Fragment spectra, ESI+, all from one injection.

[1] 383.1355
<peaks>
255.076 = 999 "C14H11N2O3+ loss of C5H8N2O2"
254.092 = 236 "C14H12N3O2+ loss of C5H7NO3"
227.082 = 175 "C13H11N2O2+ loss of C6H8N2O3"
366.109 = 114 "C19H16N3O5+ loss of NH3"
256.080 = 83
224.074 = 58
383.135 = 36 "C19H19N4O5+ (precursor)"
129.066 = 35
266.085 = 25
225.078 = 24
</peaks>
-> Ion C19H19N4O5+, likely [M+H]+ of C19H18N4O5; structure open. tR 4.0 min.
Possible structures for C19H18N4O5 [M+H]+ (probability): CC(=O)c1nc(C(=O)NC(CCC(N)=O)C(=O)O)cc2c1[nH]c1ccccc12 (in silico), p=17%; none of these, p=83%

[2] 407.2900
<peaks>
130.050 = 999 "C5H8NO3+"
129.066 = 653 "C5H9N2O2+"
147.076 = 597 "C5H11N2O3+"
261.222 = 138 "C18H29O+ loss of C5H10N2O3"
101.071 = 81 "C4H9N2O+"
109.101 = 65 "C8H13+"
114.091 = 63
149.133 = 62 "C11H17+"
135.117 = 57 "C10H15+"
107.085 = 54 "C8H11+"
</peaks>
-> Tentative: FA 18:3 amide of glutamine (C23H38N2O4, [M+H]+). Double-bond position and branching are not determined. tR 4.2 min.

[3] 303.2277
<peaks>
114.128 = 999 "C7H16N+ loss of C8H15NO4"
128.143 = 447 "C8H18N+ loss of C7H13NO4"
303.228 = 361 "C15H31N2O4+ (precursor)"
144.102 = 108 "C7H14NO2+ loss of C8H17NO2"
190.107 = 49 "C8H16NO4+ loss of C7H15N"
130.086 = 39
115.131 = 37
172.097 = 25
111.117 = 24
132.102 = 21
</peaks>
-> Ion C15H31N2O4+, likely [M+H]+ of C15H30N2O4; structure open. Class: Peptidomimetics. tR 3.9 min.

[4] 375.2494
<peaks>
147.076 = 999 "C5H11N2O3+"
130.050 = 899 "C5H8NO3+"
193.159 = 358 "C13H21O+ loss of C5H14N2O5"
129.066 = 310 "C5H9N2O2+"
175.148 = 282 "C13H19+"
228.196 = 108 "C13H26NO2+ loss of C5H9NO4"
109.101 = 103 "C8H13+"
102.055 = 94 "C4H8NO2+"
339.228 = 80 "C18H31N2O4+ loss of 2 H2O"
101.071 = 78 "C4H9N2O+"
</peaks>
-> Ion C18H35N2O6+, likely [M+H]+ of C18H34N2O6; structure open. Class: Carboxylic acids and derivatives. tR 3.9 min.

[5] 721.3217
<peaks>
273.108 = 999 "C11H17N2O6+"
126.055 = 692 "C6H8NO2+"
334.184 = 414 "C19H28NO2S+"
380.189 = 382 "C20H30NO4S+"
162.076 = 380 "C6H12NO4+"
316.173 = 331 "C19H26NOS+"
195.077 = 199 "C9H11N2O3+"
213.087 = 172 "C9H13N2O4+"
275.147 = 155 "C17H23OS+"
293.157 = 131 "C17H25O2S+"
</peaks>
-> Formula C32H49NO14S ([M+NH4]+), rings plus double bonds: 9. No structure assigned. tR 3.8 min.

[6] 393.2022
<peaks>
393.202 = 999 "C20H29N2O6+ (precursor)"
259.144 = 436 "C15H19N2O2+ loss of C5H10O4"
375.192 = 351 "C20H27N2O5+ loss of H2O"
376.195 = 39
260.148 = 31
146.060 = 20 "C9H8NO+"
326.164 = 18
258.156 = 12
164.071 = 10
100.076 = 9
</peaks>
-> Ion C20H29N2O6+, likely [M+H]+ of C20H28N2O6; structure open. tR 3.9 min.
Possible structures for C20H28N2O6 [M+H]+ (probability): Hunanamycin A, Cc1cc2c3c(c1C)C(C)(C)CCn3c(=O)c(=O)n2CC(O)C(O)C(O)CO, p=49%; Cc1cc2nc(OCC(O)C(O)C(O)CO)c(=O)n3c2c(c1C)C(C)(C)CC3, p=17%; none of these, p=34%

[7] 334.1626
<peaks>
334.163 = 999 "C16H25NNaO5+ (precursor)"
196.058 = 522 "C7H11NNaO4+ loss of C9H14O"
155.082 = 264
293.186 = 98
316.152 = 66 "C16H23NNaO4+ loss of H2O"
317.136 = 56 "C16H22NaO5+ loss of NH3"
139.112 = 43 "C9H15O+ loss of C7H10NNaO4"
197.092 = 23
128.143 = 23 "C8H18N+"
287.139 = 22
</peaks>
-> Ion C16H25NNaO5+, likely [M+Na]+ of C16H25NO5; structure open. tR 3.8 min.

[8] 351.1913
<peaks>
192.102 = 999 "C11H14NO2+ loss of C7H13NO3"
150.091 = 323 "C9H12NO+"
333.181 = 201 "C18H25N2O4+ loss of H2O"
220.097 = 184 "C12H14NO3+ loss of C6H13NO2"
132.081 = 83 "C9H10N+"
193.105 = 69
246.149 = 33
120.081 = 31
133.065 = 24
334.184 = 23
</peaks>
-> Ion formula C18H27N2O5+; adduct and structure open. tR 3.9 min.

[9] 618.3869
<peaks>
390.239 = 999 "C21H32N3O4+"
277.155 = 677 "C15H21N2O3+"
120.081 = 619 "C8H10N+"
475.328 = 571 "C26H43N4O4+ loss of C6H9NO3"
249.160 = 267 "C14H21N2O2+"
503.323 = 203 "C27H43N4O5+ loss of C5H9NO2"
362.244 = 181 "C20H32N3O3+"
116.071 = 174 "C5H10NO2+"
259.144 = 153 "C15H19N2O2+"
229.155 = 138 "C11H21N2O3+"
</peaks>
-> Ion C32H52N5O7+, likely [M+H]+ of C32H51N5O7; structure open. tR 4.0 min.

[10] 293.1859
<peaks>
155.082 = 999 "C7H11N2O2+ loss of C9H14O"
241.122 = 693
259.133 = 437
199.112 = 308 "C14H15O+ loss of C2H10N2O2"
171.117 = 274 "C13H15+ loss of C3H10N2O3"
198.076 = 271
213.128 = 202 "C15H17O+ loss of CH8N2O2"
258.149 = 201 "C16H20NO2+ loss of H2O + NH3"
293.186 = 196 "C16H25N2O3+ (precursor)"
217.122 = 157 "C14H17O2+ loss of C2H8N2O"
</peaks>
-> Ion formula C16H25N2O3+; adduct and structure open. tR 3.9 min.

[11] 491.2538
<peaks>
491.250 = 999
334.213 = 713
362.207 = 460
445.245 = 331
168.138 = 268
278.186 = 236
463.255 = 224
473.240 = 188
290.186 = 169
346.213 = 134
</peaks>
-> Not annotated. tR 4.1 min.

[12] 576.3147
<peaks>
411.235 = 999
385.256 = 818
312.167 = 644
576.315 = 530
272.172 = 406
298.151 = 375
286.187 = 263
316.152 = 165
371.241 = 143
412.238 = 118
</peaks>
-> No confident match or formula. tR 4.1 min.

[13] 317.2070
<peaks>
158.118 = 999 "C8H16NO2+ loss of C7H13NO3"
299.197 = 293 "C15H27N2O4+ loss of H2O"
172.133 = 266 "C9H18NO2+ loss of C6H11NO3"
186.113 = 245 "C9H16NO3+ loss of C6H13NO2"
116.107 = 240 "C6H14NO+"
130.123 = 68 "C7H16NO+ loss of C8H13NO4"
271.202 = 61 "C14H27N2O3+ loss of CH2O2"
200.128 = 57 "C10H18NO3+ loss of C5H11NO2"
212.165 = 50 "C12H22NO2+ loss of C3H7NO3"
159.121 = 36
</peaks>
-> Ion C15H29N2O5+, likely [M+H]+ of C15H28N2O5; structure open. tR 3.8 min.

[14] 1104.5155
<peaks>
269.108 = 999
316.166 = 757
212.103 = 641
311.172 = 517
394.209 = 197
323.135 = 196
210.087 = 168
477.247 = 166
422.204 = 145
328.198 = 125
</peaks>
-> Unassigned. tR 3.9 min.

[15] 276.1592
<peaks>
217.122 = 999 "C14H17O2+ loss of C2H5NO"
259.133 = 990 "C16H19O3+ loss of NH3"
199.112 = 781 "C14H15O+ loss of C2H7NO2"
276.159 = 617 "C16H22NO3+ (precursor)"
213.127 = 450 "C15H17O+ loss of CH5NO2"
258.149 = 446 "C16H20NO2+ loss of H2O"
241.122 = 427 "C16H17O2+ loss of H2O + NH3"
231.138 = 342 "C15H19O2+ loss of CH3NO"
171.117 = 338 "C13H15+ loss of C3H7NO3"
152.071 = 247 "C8H10NO2+ loss of C8H12O"
</peaks>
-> Ion formula C16H22NO3+; adduct and structure open. tR 4.2 min.

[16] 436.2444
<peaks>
192.102 = 999 "C11H14NO2+"
220.097 = 780 "C12H14NO3+"
291.170 = 379 "C16H23N2O3+ loss of C6H11NO3"
150.091 = 114 "C9H12NO+"
217.155 = 79 "C10H21N2O3+"
273.160 = 60 "C16H21N2O2+ loss of C6H13NO4"
193.105 = 59
319.165 = 58 "C17H23N2O4+ loss of C5H11NO2"
221.100 = 56
232.133 = 50 "C14H18NO2+"
</peaks>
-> Ion C22H34N3O6+, likely [M+H]+ of C22H33N3O6; structure open. tR 3.8 min.

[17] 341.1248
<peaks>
324.098 = 999 "C17H14N3O4+ loss of NH3"
213.066 = 633 "C12H9N2O2+ loss of C5H8N2O2"
341.125 = 516 "C17H17N4O4+ (precursor)"
212.082 = 442 "C12H10N3O+ loss of C5H7NO3"
295.119 = 199 "C16H15N4O2+ loss of CH2O2"
185.071 = 181 "C11H9N2O+ loss of C6H8N2O3"
325.101 = 97
214.069 = 39
323.114 = 36
198.076 = 24
</peaks>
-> Ion C17H17N4O4+, likely [M+H]+ of C17H16N4O4; structure open. Class: Carboxylic acids and derivatives. tR 4.1 min.
Possible structures for C17H16N4O4 [M+H]+ (probability): NC(=O)CCC(NC(=O)c1cc2c(cn1)[nH]c1ccccc12)C(=O)O, p=11%; NC(=O)CCC(NC(=O)c1nccc2c1[nH]c1ccccc12)C(=O)O (in silico), p=9%; none of these, p=80%

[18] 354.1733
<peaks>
265.126 = 999 "C15H21O2S+ loss of C3H7NO2"
247.115 = 693 "C15H19OS+ loss of C3H9NO3"
215.143 = 637 "C15H19O+ loss of C3H9NO3S"
354.174 = 373 "C18H28NO4S+ (precursor)"
336.163 = 96 "C18H26NO3S+ loss of H2O"
132.011 = 87 "C4H6NO2S+"
217.159 = 84 "C15H21O+ loss of C3H7NO3S"
173.096 = 69 "C12H13O+ loss of C6H15NO3S"
123.080 = 67 "C8H11O+"
266.129 = 62
</peaks>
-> Ion formula C18H28NO4S+; adduct and structure open. tR 4.2 min.

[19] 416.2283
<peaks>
205.159 = 999 "C14H21O+"
200.128 = 200 "C10H18NO3+"
172.133 = 199 "C9H18NO2+"
149.096 = 164 "C10H13O+"
271.202 = 123
141.018 = 107 "C6H5O4+"
206.162 = 72
416.229 = 68 "C20H34NO8+ (precursor)"
381.275 = 53
198.076 = 37
</peaks>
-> Ion formula C20H34NO8+; adduct and structure open. Class: Organooxygen compounds. tR 4.1 min.

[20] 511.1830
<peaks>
281.115 = 999 "C14H13N6O+"
293.115 = 882 "C15H13N6O+"
511.184 = 863 "C26H23N8O4+ (precursor)"
213.123 = 651
294.121 = 131 "C15H14N6O+•"
282.118 = 73
483.189 = 65 "C25H23N8O3+ loss of CO"
231.077 = 48 "C12H11N2O3+"
200.128 = 47
271.202 = 44
</peaks>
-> Ion C26H23N8O4+, likely [M+H]+ of C26H22N8O4; structure open. Class: Indoles and derivatives. tR 3.7 min.
Possible structures for C26H22N8O4 [M+H]+ (probability): Guanitrypmycin A2-1, Cn1c(C23CC4C(=O)NC(=Cc5ccc(O)cc5)C(=O)N4C2Nc2ccccc23)nc2c(=O)[nH]c(N)nc21, p=50%; none of these, p=50%

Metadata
Species: Streptomyces sp.
MS platform: Q Exactive
Method: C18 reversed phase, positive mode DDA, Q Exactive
Time: 14 days
Extract: methanol
Material: culture extract
Medium: ISP-2 agar
Project: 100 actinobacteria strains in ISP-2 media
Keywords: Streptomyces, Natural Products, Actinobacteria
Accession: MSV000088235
